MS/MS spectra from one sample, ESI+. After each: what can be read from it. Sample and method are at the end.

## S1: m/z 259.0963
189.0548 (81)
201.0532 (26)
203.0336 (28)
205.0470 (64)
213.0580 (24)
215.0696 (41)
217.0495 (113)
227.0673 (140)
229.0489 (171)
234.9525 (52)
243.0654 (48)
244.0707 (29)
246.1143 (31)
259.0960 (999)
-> Ion formula C15H15O4+; adduct and structure open. Likely class: Coumarins and derivatives. RT 133 s.
Candidates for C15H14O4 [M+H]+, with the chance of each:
- Xanthoxyletin, COc1c2c(cc3oc(=O)ccc13)OC(C)(C)C=C2: 25%
- Alloxanthoxyletin, COc1cc2oc(=O)ccc2c2c1C=CC(C)(C)O2: 7%
- 4-methoxy-8,8-dimethylpyrano[2,3-f]chromen-2-one, COc1cc(=O)oc2c3c(ccc12)OC(C)(C)C=C3: 4%
- other: 64%
Peaks:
- 259.0960 = C15H15O4+ precursor
- 243.0654 = C14H11O4+ (CH4 lost)
- 229.0489 = C13H9O4+ (C2H6 lost)
- 217.0495 = C12H9O4+ (C3H6 lost)
- 215.0696 = C13H11O3+ (C2H4O lost)
- 203.0336 = C11H7O4+ (C4H8 lost)
- 201.0532 = C12H9O3+ (C3H6O lost)
- 189.0548 = C11H9O3+ (C4H6O lost)

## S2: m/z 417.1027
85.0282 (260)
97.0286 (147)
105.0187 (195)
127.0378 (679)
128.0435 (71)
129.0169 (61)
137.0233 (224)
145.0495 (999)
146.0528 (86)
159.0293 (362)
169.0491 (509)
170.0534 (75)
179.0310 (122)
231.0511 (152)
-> Likely formula C17H20O12 ([M+H]+, ion C17H21O12+). RT 142 s.
Peaks:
- 231.0511 = C9H11O7+ (C8H10O5 lost)
- 169.0491 = C8H9O4+
- 159.0293 = C6H7O5+
- 145.0495 = C6H9O4+
- 137.0233 = C7H5O3+
- 129.0169 = C5H5O4+
- 127.0378 = C6H7O3+
- 105.0187 = C3H5O4+
- 97.0286 = C5H5O2+
- 85.0282 = C4H5O2+

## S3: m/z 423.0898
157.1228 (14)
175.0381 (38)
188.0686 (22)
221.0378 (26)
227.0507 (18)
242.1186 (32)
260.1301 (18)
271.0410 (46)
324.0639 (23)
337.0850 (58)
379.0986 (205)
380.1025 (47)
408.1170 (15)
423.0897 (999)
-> Likely formula C17H20O11 ([M+Na]+, ion C17H20NaO11+). RT 147 s.
Peaks:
- 423.0897 = C17H20NaO11+ precursor
- 379.0986 = C16H20NaO9+ (CO2 lost)
- 271.0410 = C9H12NaO8+ (C8H8O3 lost)
- 175.0381 = C10H7O3+
- 157.1228 = C9H17O2+

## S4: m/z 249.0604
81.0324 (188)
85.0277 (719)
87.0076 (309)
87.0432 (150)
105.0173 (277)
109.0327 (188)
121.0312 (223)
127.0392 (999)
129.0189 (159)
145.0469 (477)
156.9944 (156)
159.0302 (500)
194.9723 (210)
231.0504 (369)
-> Ion formula C9H13O8+; adduct and structure open. RT 148 s.
Peaks:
- 231.0504 = C9H11O7+ (H2O lost)
- 129.0189 = C5H5O4+ (C4H8O4 lost)
- 127.0392 = C6H7O3+ (C3H6O5 lost)
- 105.0173 = C3H5O4+ (C6H8O4 lost)
- 87.0432 = C4H7O2+ (C5H6O6 lost)
- 87.0076 = C3H3O3+ (C6H10O5 lost)
- 85.0277 = C4H5O2+ (C5H8O6 lost)
- 81.0324 = C5H5O+ (C4H8O7 lost)

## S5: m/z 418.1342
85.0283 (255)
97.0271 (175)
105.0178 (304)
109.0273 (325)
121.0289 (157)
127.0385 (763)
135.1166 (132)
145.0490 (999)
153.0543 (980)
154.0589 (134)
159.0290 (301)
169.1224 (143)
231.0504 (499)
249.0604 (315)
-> Likely formula C17H20O11 ([M+NH4]+, ion C17H24NO11+). RT 148 s.
Candidates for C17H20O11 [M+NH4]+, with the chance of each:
- COC(=O)c1ccccc1OC1OC(COC(=O)CC(=O)O)C(O)C(O)C1O (in silico): 11%
- other: 89%
Peaks:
- 249.0604 = C9H13O8+ (C8H11NO3 lost)
- 231.0504 = C9H11O7+ (C8H13NO4 lost)
- 169.1224 = C10H17O2+
- 159.0290 = C6H7O5+
- 153.0543 = C8H9O3+
- 145.0490 = C6H9O4+
- 135.1166 = C10H15+
- 127.0385 = C6H7O3+
- 121.0289 = C7H5O2+
- 109.0273 = C6H5O2+
- 105.0178 = C3H5O4+
- 97.0271 = C5H5O2+
- 85.0283 = C4H5O2+

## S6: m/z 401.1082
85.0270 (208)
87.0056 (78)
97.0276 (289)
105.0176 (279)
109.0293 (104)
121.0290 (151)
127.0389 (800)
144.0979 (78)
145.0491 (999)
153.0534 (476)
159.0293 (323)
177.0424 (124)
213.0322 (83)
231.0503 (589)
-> Likely formula C17H20O11 ([M+H]+, ion C17H21O11+). RT 149 s.
Candidates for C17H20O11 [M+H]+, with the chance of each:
- COC(=O)c1ccccc1OC1OC(COC(=O)CC(=O)O)C(O)C(O)C1O (in silico): 18%
- other: 82%
Peaks:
- 231.0503 = C9H11O7+ (C8H10O4 lost)
- 159.0293 = C6H7O5+
- 153.0534 = C8H9O3+
- 145.0491 = C6H9O4+
- 127.0389 = C6H7O3+
- 121.0290 = C7H5O2+
- 109.0293 = C6H5O2+
- 105.0176 = C3H5O4+
- 97.0276 = C5H5O2+
- 85.0270 = C4H5O2+

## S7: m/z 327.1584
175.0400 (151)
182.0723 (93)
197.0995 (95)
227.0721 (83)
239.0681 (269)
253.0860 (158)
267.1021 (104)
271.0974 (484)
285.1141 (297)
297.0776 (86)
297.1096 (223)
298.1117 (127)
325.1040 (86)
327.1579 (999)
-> Ion formula C20H23O4+; adduct and structure open. RT 153 s.
Candidates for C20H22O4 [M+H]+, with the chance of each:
- Dentatin, C=CC(C)(C)c1c2c(c(OC)c3ccc(=O)oc13)C=CC(C)(C)O2: 24%
- COc1cc(C=Cc2cc(O)c(CC=C(C)C)c(O)c2)ccc1O: 6%
- other: 70%
Peaks:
- 327.1579 = C20H23O4+ precursor
- 297.1096 = C18H17O4+ (C2H6 lost)
- 285.1141 = C17H17O4+ (C3H6 lost)
- 271.0974 = C16H15O4+ (C4H8 lost)
- 267.1021 = C17H15O3+ (C3H8O lost)
- 253.0860 = C16H13O3+ (C4H10O lost)
- 239.0681 = C15H11O3+ (C5H12O lost)
- 175.0400 = C10H7O3+ (C10H16O lost)

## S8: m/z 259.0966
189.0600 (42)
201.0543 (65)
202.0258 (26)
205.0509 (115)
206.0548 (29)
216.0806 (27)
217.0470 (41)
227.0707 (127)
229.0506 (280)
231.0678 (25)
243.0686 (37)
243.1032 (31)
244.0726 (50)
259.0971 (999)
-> Likely formula C15H14O4 ([M+H]+, ion C15H15O4+). RT 165 s.
Candidates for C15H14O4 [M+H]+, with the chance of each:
- Xanthoxyletin, COc1c2c(cc3oc(=O)ccc13)OC(C)(C)C=C2: 24%
- 5-Methoxyseselin, COc1cc2c(c3oc(=O)ccc13)C=CC(C)(C)O2: 7%
- other: 69%
Peaks:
- 259.0971 = C15H15O4+ precursor
- 229.0506 = C13H9O4+ (C2H6 lost)
- 227.0707 = C14H11O3+ (CH4O lost)
- 205.0509 = C11H9O4+ (C4H6 lost)
- 201.0543 = C12H9O3+ (C3H6O lost)

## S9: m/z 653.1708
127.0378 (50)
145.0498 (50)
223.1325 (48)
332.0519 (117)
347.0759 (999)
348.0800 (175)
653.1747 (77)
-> Ion formula C29H33O17+; adduct and structure open. RT 176 s.
Peaks:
- 653.1747 = C29H33O17+ precursor
- 347.0759 = C17H15O8+
- 223.1325 = C13H19O3+
- 145.0498 = C6H9O4+
- 127.0378 = C6H7O3+

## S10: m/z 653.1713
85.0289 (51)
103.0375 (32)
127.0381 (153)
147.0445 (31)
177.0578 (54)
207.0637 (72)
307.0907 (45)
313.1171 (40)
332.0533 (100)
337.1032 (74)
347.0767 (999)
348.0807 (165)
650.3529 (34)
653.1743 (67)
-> Likely formula C29H32O17 ([M+H]+, ion C29H33O17+). RT 178 s.
Candidates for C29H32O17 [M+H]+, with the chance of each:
- COc1cc(-c2oc3c(OC)c(O)cc(O)c3c(=O)c2OC2OC(COC(=O)CC(C)(O)CC(=O)O)C(O)C(O)C2O)ccc1O: 29%
- COc1cc(-c2oc3cc(O)c(OC)c(O)c3c(=O)c2OC2OC(COC(=O)CC(C)(O)CC(=O)O)C(O)C(O)C2O)ccc1O (in silico): 7%
- other: 64%
Peaks:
- 653.1743 = C29H33O17+ precursor
- 347.0767 = C17H15O8+
- 207.0637 = C11H11O4+
- 127.0381 = C6H7O3+
- 85.0289 = C4H5O2+

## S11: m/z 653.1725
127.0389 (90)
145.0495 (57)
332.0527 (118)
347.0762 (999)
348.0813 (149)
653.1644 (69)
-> Ion formula C29H33O17+; adduct and structure open. RT 181 s.
Peaks:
- 653.1644 = C29H33O17+ precursor
- 347.0762 = C17H15O8+
- 145.0495 = C6H9O4+
- 127.0389 = C6H7O3+

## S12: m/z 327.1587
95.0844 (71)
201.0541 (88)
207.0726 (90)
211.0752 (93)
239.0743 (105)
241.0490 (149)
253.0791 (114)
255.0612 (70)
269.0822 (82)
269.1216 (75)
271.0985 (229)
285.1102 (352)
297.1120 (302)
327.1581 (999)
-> Ion formula C20H23O4+; adduct and structure open. RT 187 s.
Candidates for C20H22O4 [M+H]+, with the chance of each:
- Dentatin, C=CC(C)(C)c1c2c(c(OC)c3ccc(=O)oc13)C=CC(C)(C)O2: 24%
- C=CCc1cc(O)c(O)c(-c2cc(CC=C)cc(OC)c2OC)c1: 15%
- C=CCc1cc(OC)c(O)c(-c2cc(CC=C)c(O)c(OC)c2)c1: 12%
- Dehydrodieugenol, C=CCc1cc(OC)c(O)c(-c2cc(CC=C)cc(OC)c2O)c1: 10%
- other: 39%
Peaks:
- 327.1581 = C20H23O4+ precursor
- 297.1120 = C18H17O4+ (C2H6 lost)
- 285.1102 = C17H17O4+ (C3H6 lost)
- 271.0985 = C16H15O4+ (C4H8 lost)
- 269.0822 = C16H13O4+ (C4H10 lost)
- 241.0490 = C14H9O4+ (C6H14 lost)
- 211.0752 = C14H11O2+ (C6H12O2 lost)
- 201.0541 = C12H9O3+ (C8H14O lost)
- 95.0844 = C7H11+

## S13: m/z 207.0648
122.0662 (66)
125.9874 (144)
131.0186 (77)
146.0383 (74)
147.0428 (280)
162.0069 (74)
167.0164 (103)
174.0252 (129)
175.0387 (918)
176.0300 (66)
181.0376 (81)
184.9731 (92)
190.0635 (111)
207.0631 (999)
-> Ion formula C11H11O4+; adduct and structure open. May be an in-source fragment. RT 197 s.
Peaks:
- 207.0631 = C11H11O4+ precursor
- 175.0387 = C10H7O3+ (CH4O lost)
- 147.0428 = C9H7O2+ (C2H4O2 lost)

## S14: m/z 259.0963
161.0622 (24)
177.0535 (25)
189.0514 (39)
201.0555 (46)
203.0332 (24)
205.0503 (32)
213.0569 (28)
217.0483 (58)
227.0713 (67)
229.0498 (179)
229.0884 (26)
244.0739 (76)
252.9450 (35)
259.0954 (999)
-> Ion formula C15H15O4+; adduct and structure open. RT 202 s.
Peaks:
- 259.0954 = C15H15O4+ precursor
- 229.0498 = C13H9O4+ (C2H6 lost)
- 227.0713 = C14H11O3+ (CH4O lost)
- 217.0483 = C12H9O4+ (C3H6 lost)
- 205.0503 = C11H9O4+ (C4H6 lost)
- 203.0332 = C11H7O4+ (C4H8 lost)
- 201.0555 = C12H9O3+ (C3H6O lost)
- 177.0535 = C10H9O3+ (C5H6O lost)

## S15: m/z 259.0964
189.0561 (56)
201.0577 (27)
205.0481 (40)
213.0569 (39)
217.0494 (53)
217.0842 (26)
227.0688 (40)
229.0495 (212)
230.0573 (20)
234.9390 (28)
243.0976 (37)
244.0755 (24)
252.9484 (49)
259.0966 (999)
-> Likely formula C15H14O4 ([M+H]+, ion C15H15O4+). RT 203 s.
Peaks:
- 259.0966 = C15H15O4+ precursor
- 229.0495 = C13H9O4+ (C2H6 lost)
- 227.0688 = C14H11O3+ (CH4O lost)
- 217.0842 = C13H13O3+ (C2H2O lost)
- 217.0494 = C12H9O4+ (C3H6 lost)
- 205.0481 = C11H9O4+ (C4H6 lost)
- 189.0561 = C11H9O3+ (C4H6O lost)

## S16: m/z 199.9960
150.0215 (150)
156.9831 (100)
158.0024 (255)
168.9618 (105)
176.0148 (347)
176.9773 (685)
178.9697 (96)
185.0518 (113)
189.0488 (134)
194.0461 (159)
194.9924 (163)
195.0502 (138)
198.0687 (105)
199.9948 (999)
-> Unknown. RT 225 s.

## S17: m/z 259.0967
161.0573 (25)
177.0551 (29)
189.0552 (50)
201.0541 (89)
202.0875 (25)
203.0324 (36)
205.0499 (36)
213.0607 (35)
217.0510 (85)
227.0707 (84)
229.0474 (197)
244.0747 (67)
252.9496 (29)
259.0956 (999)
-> Likely formula C15H14O4 ([M+H]+, ion C15H15O4+). RT 237 s.
Candidates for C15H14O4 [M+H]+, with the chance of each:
- Xanthoxyletin, COc1c2c(cc3oc(=O)ccc13)OC(C)(C)C=C2: 24%
- 5-Methoxyseselin, COc1cc2c(c3oc(=O)ccc13)C=CC(C)(C)O2: 7%
- other: 69%
Peaks:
- 259.0956 = C15H15O4+ precursor
- 229.0474 = C13H9O4+ (C2H6 lost)
- 227.0707 = C14H11O3+ (CH4O lost)
- 217.0510 = C12H9O4+ (C3H6 lost)
- 205.0499 = C11H9O4+ (C4H6 lost)
- 203.0324 = C11H7O4+ (C4H8 lost)
- 201.0541 = C12H9O3+ (C3H6O lost)
- 189.0552 = C11H9O3+ (C4H6O lost)
- 177.0551 = C10H9O3+ (C5H6O lost)

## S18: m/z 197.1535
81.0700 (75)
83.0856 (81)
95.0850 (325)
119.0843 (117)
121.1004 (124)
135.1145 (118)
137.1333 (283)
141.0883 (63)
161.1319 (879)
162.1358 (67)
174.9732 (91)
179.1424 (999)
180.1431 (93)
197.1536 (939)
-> Ion formula C12H21O2+; adduct and structure open. RT 260 s.
Peaks:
- 197.1536 = C12H21O2+ precursor
- 179.1424 = C12H19O+ (H2O lost)
- 161.1319 = C12H17+ (2 H2O lost)
- 137.1333 = C10H17+ (C2H4O2 lost)
- 121.1004 = C9H13+ (C3H8O2 lost)
- 119.0843 = C9H11+ (C3H10O2 lost)
- 95.0850 = C7H11+ (C5H10O2 lost)
- 83.0856 = C6H11+ (C6H10O2 lost)
- 81.0700 = C6H9+ (C6H12O2 lost)

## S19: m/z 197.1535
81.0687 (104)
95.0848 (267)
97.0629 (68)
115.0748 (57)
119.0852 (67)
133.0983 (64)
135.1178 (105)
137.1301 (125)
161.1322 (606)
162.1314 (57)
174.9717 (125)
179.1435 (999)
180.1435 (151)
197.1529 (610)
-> Ion formula C12H21O2+; adduct and structure open. RT 261 s.
Peaks:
- 197.1529 = C12H21O2+ precursor
- 179.1435 = C12H19O+ (H2O lost)
- 161.1322 = C12H17+ (2 H2O lost)
- 135.1178 = C10H15+ (C2H6O2 lost)
- 119.0852 = C9H11+ (C3H10O2 lost)
- 115.0748 = C6H11O2+ (C6H10 lost)
- 95.0848 = C7H11+ (C5H10O2 lost)
- 81.0687 = C6H9+ (C6H12O2 lost)

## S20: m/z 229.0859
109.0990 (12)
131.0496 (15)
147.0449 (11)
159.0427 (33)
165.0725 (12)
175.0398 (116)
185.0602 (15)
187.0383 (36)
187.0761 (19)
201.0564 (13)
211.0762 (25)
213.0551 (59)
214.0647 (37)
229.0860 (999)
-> Likely formula C14H12O3 ([M+H]+, ion C14H13O3+). RT 288 s.
Candidates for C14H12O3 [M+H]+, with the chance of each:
- Seselin, CC1(C)C=Cc2c(ccc3ccc(=O)oc23)O1: 9%
- Xanthyletin, CC1(C)C=Cc2cc3ccc(=O)oc3cc2O1: 9%
- other: 82%
Peaks:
- 229.0860 = C14H13O3+ precursor
- 213.0551 = C13H9O3+ (CH4 lost)
- 211.0762 = C14H11O2+ (H2O lost)
- 187.0761 = C12H11O2+ (C2H2O lost)
- 187.0383 = C11H7O3+ (C3H6 lost)
- 185.0602 = C12H9O2+ (C2H4O lost)
- 175.0398 = C10H7O3+ (C4H6 lost)
- 159.0427 = C10H7O2+ (C4H6O lost)
- 147.0449 = C9H7O2+ (C5H6O lost)
- 131.0496 = C9H7O+ (C5H6O2 lost)

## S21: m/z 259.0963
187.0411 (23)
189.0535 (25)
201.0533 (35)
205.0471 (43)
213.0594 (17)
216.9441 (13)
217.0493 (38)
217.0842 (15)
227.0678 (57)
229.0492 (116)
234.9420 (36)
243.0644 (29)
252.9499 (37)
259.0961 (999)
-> Ion formula C15H15O4+; adduct and structure open. Likely class: Coumarins and derivatives. RT 303 s.
Candidates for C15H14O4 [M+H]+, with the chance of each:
- Xanthoxyletin, COc1c2c(cc3oc(=O)ccc13)OC(C)(C)C=C2: 7%
- Alloxanthoxyletin, COc1cc2oc(=O)ccc2c2c1C=CC(C)(C)O2: 4%
- other: 89%
Peaks:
- 259.0961 = C15H15O4+ precursor
- 243.0644 = C14H11O4+ (CH4 lost)
- 229.0492 = C13H9O4+ (C2H6 lost)
- 217.0842 = C13H13O3+ (C2H2O lost)
- 217.0493 = C12H9O4+ (C3H6 lost)
- 201.0533 = C12H9O3+ (C3H6O lost)
- 189.0535 = C11H9O3+ (C4H6O lost)

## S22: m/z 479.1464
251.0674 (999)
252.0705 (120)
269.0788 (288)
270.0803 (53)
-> Ion formula C28H24NaO6+; adduct and structure open. RT 327 s.
Peaks:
- 251.0674 = C14H12NaO3+

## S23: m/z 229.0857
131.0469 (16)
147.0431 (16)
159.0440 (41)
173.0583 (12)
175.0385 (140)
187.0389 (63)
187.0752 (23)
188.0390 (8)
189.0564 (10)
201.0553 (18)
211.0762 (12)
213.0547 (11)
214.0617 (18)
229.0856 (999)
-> Ion formula C14H13O3+; adduct and structure open. Likely class: Coumarins and derivatives. RT 328 s.
Peaks:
- 229.0856 = C14H13O3+ precursor
- 213.0547 = C13H9O3+ (CH4 lost)
- 211.0762 = C14H11O2+ (H2O lost)
- 201.0553 = C12H9O3+ (C2H4 lost)
- 187.0752 = C12H11O2+ (C2H2O lost)
- 187.0389 = C11H7O3+ (C3H6 lost)
- 175.0385 = C10H7O3+ (C4H6 lost)
- 173.0583 = C11H9O2+ (C3H4O lost)
- 159.0440 = C10H7O2+ (C4H6O lost)
- 147.0431 = C9H7O2+ (C5H6O lost)

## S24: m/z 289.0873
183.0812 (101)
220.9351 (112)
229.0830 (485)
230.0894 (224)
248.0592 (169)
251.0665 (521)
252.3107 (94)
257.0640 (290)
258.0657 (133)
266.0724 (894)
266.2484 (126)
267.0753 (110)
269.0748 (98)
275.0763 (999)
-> Unknown. RT 328 s.

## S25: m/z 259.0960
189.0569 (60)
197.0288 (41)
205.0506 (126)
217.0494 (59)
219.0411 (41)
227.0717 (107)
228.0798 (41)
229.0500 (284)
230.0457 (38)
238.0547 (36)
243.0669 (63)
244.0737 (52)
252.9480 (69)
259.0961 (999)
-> Ion formula C15H15O4+; adduct and structure open. RT 334 s.
Candidates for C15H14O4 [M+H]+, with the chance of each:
- 5-Methoxyseselin, COc1cc2c(c3oc(=O)ccc13)C=CC(C)(C)O2: 10%
- Xanthoxyletin, COc1c2c(cc3oc(=O)ccc13)OC(C)(C)C=C2: 8%
- Alloxanthoxyletin, COc1cc2oc(=O)ccc2c2c1C=CC(C)(C)O2: 6%
- other: 76%
Peaks:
- 259.0961 = C15H15O4+ precursor
- 243.0669 = C14H11O4+ (CH4 lost)
- 229.0500 = C13H9O4+ (C2H6 lost)
- 227.0717 = C14H11O3+ (CH4O lost)
- 217.0494 = C12H9O4+ (C3H6 lost)
- 205.0506 = C11H9O4+ (C4H6 lost)

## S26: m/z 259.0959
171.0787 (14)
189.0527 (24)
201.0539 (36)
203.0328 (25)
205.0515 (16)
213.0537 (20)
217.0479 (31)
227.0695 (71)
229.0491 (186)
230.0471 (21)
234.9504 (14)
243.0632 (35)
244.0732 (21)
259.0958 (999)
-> Ion formula C15H15O4+; adduct and structure open. RT 349 s.
Peaks:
- 259.0958 = C15H15O4+ precursor
- 243.0632 = C14H11O4+ (CH4 lost)
- 229.0491 = C13H9O4+ (C2H6 lost)
- 227.0695 = C14H11O3+ (CH4O lost)
- 217.0479 = C12H9O4+ (C3H6 lost)
- 213.0537 = C13H9O3+ (C2H6O lost)
- 203.0328 = C11H7O4+ (C4H8 lost)
- 201.0539 = C12H9O3+ (C3H6O lost)
- 189.0527 = C11H9O3+ (C4H6O lost)
- 171.0787 = C12H11O+ (C3H4O3 lost)

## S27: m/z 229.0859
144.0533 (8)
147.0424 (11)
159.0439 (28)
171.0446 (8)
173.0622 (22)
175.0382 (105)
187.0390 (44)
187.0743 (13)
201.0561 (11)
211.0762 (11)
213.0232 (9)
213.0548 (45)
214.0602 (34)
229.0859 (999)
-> Likely formula C14H12O3 ([M+H]+, ion C14H13O3+). RT 358 s.
Candidates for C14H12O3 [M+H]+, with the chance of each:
- Seselin, CC1(C)C=Cc2c(ccc3ccc(=O)oc23)O1: 19%
- Xanthyletin, CC1(C)C=Cc2cc3ccc(=O)oc3cc2O1: 11%
- other: 70%
Peaks:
- 229.0859 = C14H13O3+ precursor
- 213.0548 = C13H9O3+ (CH4 lost)
- 211.0762 = C14H11O2+ (H2O lost)
- 201.0561 = C12H9O3+ (C2H4 lost)
- 187.0743 = C12H11O2+ (C2H2O lost)
- 187.0390 = C11H7O3+ (C3H6 lost)
- 175.0382 = C10H7O3+ (C4H6 lost)
- 171.0446 = C11H7O2+ (C3H6O lost)
- 159.0439 = C10H7O2+ (C4H6O lost)

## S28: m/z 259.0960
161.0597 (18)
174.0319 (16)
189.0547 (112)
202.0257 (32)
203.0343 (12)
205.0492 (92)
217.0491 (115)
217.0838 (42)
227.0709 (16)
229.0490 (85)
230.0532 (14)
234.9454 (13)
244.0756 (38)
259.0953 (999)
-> Ion formula C15H15O4+; adduct and structure open. RT 366 s.
Peaks:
- 259.0953 = C15H15O4+ precursor
- 229.0490 = C13H9O4+ (C2H6 lost)
- 227.0709 = C14H11O3+ (CH4O lost)
- 217.0838 = C13H13O3+ (C2H2O lost)
- 217.0491 = C12H9O4+ (C3H6 lost)
- 205.0492 = C11H9O4+ (C4H6 lost)
- 203.0343 = C11H7O4+ (C4H8 lost)
- 189.0547 = C11H9O3+ (C4H6O lost)
- 161.0597 = C10H9O2+ (C5H6O2 lost)

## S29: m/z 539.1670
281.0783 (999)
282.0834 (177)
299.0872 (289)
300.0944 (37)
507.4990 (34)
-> Ion formula C30H28NaO8+; adduct and structure open. RT 367 s.
Peaks:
- 299.0872 = C15H16NaO5+

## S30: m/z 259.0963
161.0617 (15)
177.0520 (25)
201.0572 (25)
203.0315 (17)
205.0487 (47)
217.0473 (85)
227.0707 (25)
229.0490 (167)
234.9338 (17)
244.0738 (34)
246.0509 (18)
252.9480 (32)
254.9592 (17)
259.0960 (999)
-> Ion formula C15H15O4+; adduct and structure open. RT 398 s.
Candidates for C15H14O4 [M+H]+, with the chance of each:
- 5-Methoxyseselin, COc1cc2c(c3oc(=O)ccc13)C=CC(C)(C)O2: 10%
- Alloxanthoxyletin, COc1cc2oc(=O)ccc2c2c1C=CC(C)(C)O2: 5%
- 6-methoxy-8,8-dimethyl-2H,8H-pyrano[3,2-g]chromen-2-one, COC1=CC(C)(C)Oc2cc3oc(=O)ccc3cc21: 5%
- other: 80%
Peaks:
- 259.0960 = C15H15O4+ precursor
- 229.0490 = C13H9O4+ (C2H6 lost)
- 227.0707 = C14H11O3+ (CH4O lost)
- 217.0473 = C12H9O4+ (C3H6 lost)
- 205.0487 = C11H9O4+ (C4H6 lost)

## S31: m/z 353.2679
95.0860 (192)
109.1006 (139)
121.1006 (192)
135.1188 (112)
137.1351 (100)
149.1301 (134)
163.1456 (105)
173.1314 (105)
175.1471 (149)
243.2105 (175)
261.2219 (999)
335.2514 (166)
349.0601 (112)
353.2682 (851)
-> Ion formula C21H37O4+; adduct and structure open. RT 410 s.
Peaks:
- 353.2682 = C21H37O4+ precursor
- 261.2219 = C18H29O+ (C3H8O3 lost)
- 243.2105 = C18H27+ (C3H10O4 lost)
- 175.1471 = C13H19+ (C8H18O4 lost)
- 173.1314 = C13H17+ (C8H20O4 lost)
- 121.1006 = C9H13+
- 109.1006 = C8H13+
- 95.0860 = C7H11+

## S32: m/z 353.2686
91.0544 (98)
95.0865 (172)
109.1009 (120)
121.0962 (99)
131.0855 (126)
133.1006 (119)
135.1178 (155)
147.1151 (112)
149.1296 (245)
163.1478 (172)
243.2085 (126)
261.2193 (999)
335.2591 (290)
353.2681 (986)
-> Ion formula C21H37O4+; adduct and structure open. Likely class: Fatty Acyls. RT 412 s.
Peaks:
- 353.2681 = C21H37O4+ precursor
- 335.2591 = C21H35O3+ (H2O lost)
- 261.2193 = C18H29O+ (C3H8O3 lost)
- 243.2085 = C18H27+ (C3H10O4 lost)
- 163.1478 = C12H19+ (C9H18O4 lost)
- 135.1178 = C10H15+
- 133.1006 = C10H13+
- 131.0855 = C10H11+
- 109.1009 = C8H13+
- 95.0865 = C7H11+
- 91.0544 = C7H7+

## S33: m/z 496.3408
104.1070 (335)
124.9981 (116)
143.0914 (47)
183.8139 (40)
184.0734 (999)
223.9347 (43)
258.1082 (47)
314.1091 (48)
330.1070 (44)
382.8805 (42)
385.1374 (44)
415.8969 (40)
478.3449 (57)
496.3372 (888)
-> LPC 16:0, C24H50NO7P, [M+H]+; lysophosphatidylcholine by its class-specific fragments. RT 437 s.
Peaks:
- 496.3372 = C24H51NO7P+ precursor
- 258.1082 = C8H21NO6P+
- 184.0734 = C5H15NO4P+
- 104.1070 = C5H14NO+

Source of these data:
Organism or sample type: Citrus sinensis
MS platform: maXis 4G
Preparation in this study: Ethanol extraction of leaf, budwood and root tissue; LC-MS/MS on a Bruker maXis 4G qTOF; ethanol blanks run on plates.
This injection: extract: ethanol; strain: Valencia scion; material: Leaf; setting: orchard grove; disease rating: 5; health: Sick; genotype: rootstock Swingle
Title: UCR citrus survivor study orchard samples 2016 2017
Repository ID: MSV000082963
